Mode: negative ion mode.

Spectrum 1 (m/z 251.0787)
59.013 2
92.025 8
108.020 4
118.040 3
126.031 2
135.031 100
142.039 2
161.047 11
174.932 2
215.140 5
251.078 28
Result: Putatively Deoxyinosine (C10H12N4O4, [M-H]-): O=c1[nH]cnc2c1ncn2C1CC(O)C(CO)O1. RT 2.8 min. Collision energy 35.
Annotated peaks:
  251.078 C10H11N4O4- precursor
  161.047 C7H5N4O- (C3H6O3 lost)
  135.031 C5H3N4O-
  126.031 C4H4N3O2-
  118.040 C6H4N3-
  108.020 C4H2N3O-
  92.025 C4H2N3-

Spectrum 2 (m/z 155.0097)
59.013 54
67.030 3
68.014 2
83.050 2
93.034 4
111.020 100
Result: The ion is C5H3N2O4-. RT 2.8 min. Collision energy 35.
Annotated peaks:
  111.020 C4H3N2O2- (CO2 lost)
  59.013 C2H3O2- (C3N2O2 lost)

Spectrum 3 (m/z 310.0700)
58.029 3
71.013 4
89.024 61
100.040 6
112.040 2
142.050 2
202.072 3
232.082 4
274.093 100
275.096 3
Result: Ion C11H17ClNO7-, likely [M+Cl]- of C11H17NO7; structure open. RT 2.8 min. Collision energy 35.
Ranked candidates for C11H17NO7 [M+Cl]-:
  CC(O)=NC1C2OCC(O2)C(O)C1OC(C)C(=O)O: 48%
  CC(=O)NC1C2COC(O2)C(O)C1OC(C)C(=O)O: 3%
  other: 49%
Annotated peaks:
  274.093 C11H16NO7- (HCl lost)
  100.040 C4H6NO2-
  89.024 C3H5O3-

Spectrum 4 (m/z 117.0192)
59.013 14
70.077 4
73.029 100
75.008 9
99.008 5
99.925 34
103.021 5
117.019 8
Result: The ion is C4H5O4-. RT 2.8 min. Collision energy 35.
Annotated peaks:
  117.019 C4H5O4- precursor
  99.008 C4H3O3- (H2O lost)
  75.008 C2H3O3- (C2H2O lost)
  73.029 C3H5O2- (CO2 lost)
  59.013 C2H3O2- (C2H2O2 lost)

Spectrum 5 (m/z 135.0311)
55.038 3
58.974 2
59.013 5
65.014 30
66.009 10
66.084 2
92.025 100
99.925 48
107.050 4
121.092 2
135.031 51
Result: The ion is C5H3N4O-. Possibly formed in the source. RT 2.8 min. Collision energy 35.
Annotated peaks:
  135.031 C5H3N4O- precursor
  92.025 C4H2N3- (HNCO lost)
  65.014 C3HN2- (C2H2N2O lost)

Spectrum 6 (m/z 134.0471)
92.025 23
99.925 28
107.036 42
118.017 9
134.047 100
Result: The ion is C5H4N5-. Possibly formed in the source. RT 2.8 min. Collision energy 35.
Annotated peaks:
  134.047 C5H4N5- precursor
  107.036 C4H3N4- (HCN lost)
  92.025 C4H2N3- (CH2N2 lost)

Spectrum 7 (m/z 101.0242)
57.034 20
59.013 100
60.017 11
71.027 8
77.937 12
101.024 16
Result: Ion C4H5O3-, likely [M-H]- of C4H6O3; structure open. RT 2.9 min. Collision energy 35.
Ranked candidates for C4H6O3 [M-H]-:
  3-hydroxybut-3-enoic Acid, C=C(O)CC(=O)O: 10%
  Acetic anhydride, CC(=O)OC(C)=O: 4%
  other: 86%
Annotated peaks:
  101.024 C4H5O3- precursor
  59.013 C2H3O2- (C2H2O lost)
  57.034 C3H5O- (CO2 lost)

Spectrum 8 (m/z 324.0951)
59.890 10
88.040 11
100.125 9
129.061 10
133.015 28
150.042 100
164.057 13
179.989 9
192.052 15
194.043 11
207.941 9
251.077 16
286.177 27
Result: Ion C12H14N5O6-, likely [M-H]- of C12H15N5O6; structure open. Class: Purine nucleosides. RT 2.9 min. Collision energy 35.
Ranked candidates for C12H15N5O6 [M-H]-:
  CC(=O)Nc1nc2c(ncn2C2OC(CO)C(O)C2O)c(=O)[nH]1: 25%
  other: 75%
Annotated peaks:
  251.077 C10H11N4O4- (C2H3NO2 lost)
  192.052 C7H6N5O2-
  164.057 C6H6N5O-
  150.042 C5H4N5O-
  88.040 C3H6NO2-

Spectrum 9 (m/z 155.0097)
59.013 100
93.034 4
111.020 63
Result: Best ion formula, uncertain: C5H3N2O4-. RT 2.9 min. Collision energy 35.
Annotated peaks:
  111.020 C4H3N2O2- (CO2 lost)
  59.013 C2H3O2- (C3N2O2 lost)

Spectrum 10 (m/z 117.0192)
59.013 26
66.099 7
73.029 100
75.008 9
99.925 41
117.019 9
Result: The ion is C4H5O4-. RT 2.9 min. Collision energy 35.
Annotated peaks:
  117.019 C4H5O4- precursor
  75.008 C2H3O3- (C2H2O lost)
  73.029 C3H5O2- (CO2 lost)
  59.013 C2H3O2- (C2H2O2 lost)

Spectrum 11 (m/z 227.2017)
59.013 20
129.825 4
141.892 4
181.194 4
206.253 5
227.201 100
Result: The ion is C14H27O2-. RT 2.9 min. Collision energy 35.
Annotated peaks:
  227.201 C14H27O2- precursor
  59.013 C2H3O2-

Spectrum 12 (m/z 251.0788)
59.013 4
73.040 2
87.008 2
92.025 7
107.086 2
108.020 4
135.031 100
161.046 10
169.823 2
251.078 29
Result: The ion is C10H11N4O4-. Class: Purine nucleosides. RT 3.0 min. Collision energy 35.
Annotated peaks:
  251.078 C10H11N4O4- precursor
  161.046 C7H5N4O- (C3H6O3 lost)
  135.031 C5H3N4O-
  108.020 C4H2N3O-
  92.025 C4H2N3-

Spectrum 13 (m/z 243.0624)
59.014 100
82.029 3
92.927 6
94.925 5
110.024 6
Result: The ion is C9H11N2O6-. RT 3.0 min. Collision energy 35.
Annotated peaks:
  110.024 C5H4NO2-
  59.014 C2H3O2-

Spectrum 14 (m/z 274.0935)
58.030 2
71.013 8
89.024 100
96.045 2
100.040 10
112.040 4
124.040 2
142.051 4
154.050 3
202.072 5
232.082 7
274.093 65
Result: The ion is C11H16NO7-. Possibly formed in the source. RT 3.0 min. Collision energy 35.
Annotated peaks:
  274.093 C11H16NO7- precursor
  232.082 C9H14NO6- (C2H2O lost)
  202.072 C8H12NO5- (C3H4O2 lost)
  142.051 C6H8NO3-
  112.040 C5H6NO2-
  100.040 C4H6NO2-
  89.024 C3H5O3-
  71.013 C3H3O2-

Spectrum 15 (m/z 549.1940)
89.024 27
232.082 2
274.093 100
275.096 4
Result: The ion is C22H33N2O14-. RT 3.0 min. Collision energy 35.
Annotated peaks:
  274.093 C11H16NO7-
  89.024 C3H5O3-

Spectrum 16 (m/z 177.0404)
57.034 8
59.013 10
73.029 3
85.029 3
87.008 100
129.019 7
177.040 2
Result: [M-H]-, C6H10O6, OC(CO)C(O)CC(=O)C(=O)O, 2-keto-3-deoxy-d-gluconic acid [level 2]. Class: Keto acids and derivatives. RT 3.0 min. Collision energy 35.
Annotated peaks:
  177.040 C6H9O6- precursor
  129.019 C5H5O4- (CH4O2 lost)
  87.008 C3H3O3- (C3H6O3 lost)
  85.029 C4H5O2- (C2H4O4 lost)
  73.029 C3H5O2-
  59.013 C2H3O2- acetate or sugar cross-ring ion
  57.034 C3H5O-

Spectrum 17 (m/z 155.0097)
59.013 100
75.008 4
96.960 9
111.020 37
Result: Best ion formula, uncertain: C5H3N2O4-. RT 3.0 min. Collision energy 35.
Ranked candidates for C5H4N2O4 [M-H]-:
  Orotic acid, O=C(O)c1cc(O)nc(O)n1: 20%
  other: 80%
Annotated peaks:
  111.020 C4H3N2O2- (CO2 lost)
  59.013 C2H3O2- (C3N2O2 lost)

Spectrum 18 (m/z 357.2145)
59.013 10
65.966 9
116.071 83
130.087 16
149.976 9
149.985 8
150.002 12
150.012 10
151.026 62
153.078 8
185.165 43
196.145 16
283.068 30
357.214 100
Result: Ion C16H29N4O5-, likely [M-H]- of C16H30N4O5; structure open. RT 3.1 min. Collision energy 35.
Ranked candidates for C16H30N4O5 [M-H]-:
  Gln-Leu-Val, CC(C)CC(NC(=O)C(N)CCC(N)=O)C(=O)NC(C(=O)O)C(C)C: 7%
  Gln-Ile-Val, CCC(C)C(NC(=O)C(N)CCC(N)=O)C(=O)NC(C(=O)O)C(C)C: 6%
  other: 87%
Annotated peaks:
  357.214 C16H29N4O5- precursor
  196.145 C10H18N3O-
  185.165 C10H21N2O-
  153.078 C6H9N4O-
  151.026 C5H3N4O2-
  130.087 C6H12NO2-
  116.071 C5H10NO2-
  59.013 C2H3O2-

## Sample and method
Organism: Vibrio cholerae
Acquired on: Thermo Fusion Orbitrap
Study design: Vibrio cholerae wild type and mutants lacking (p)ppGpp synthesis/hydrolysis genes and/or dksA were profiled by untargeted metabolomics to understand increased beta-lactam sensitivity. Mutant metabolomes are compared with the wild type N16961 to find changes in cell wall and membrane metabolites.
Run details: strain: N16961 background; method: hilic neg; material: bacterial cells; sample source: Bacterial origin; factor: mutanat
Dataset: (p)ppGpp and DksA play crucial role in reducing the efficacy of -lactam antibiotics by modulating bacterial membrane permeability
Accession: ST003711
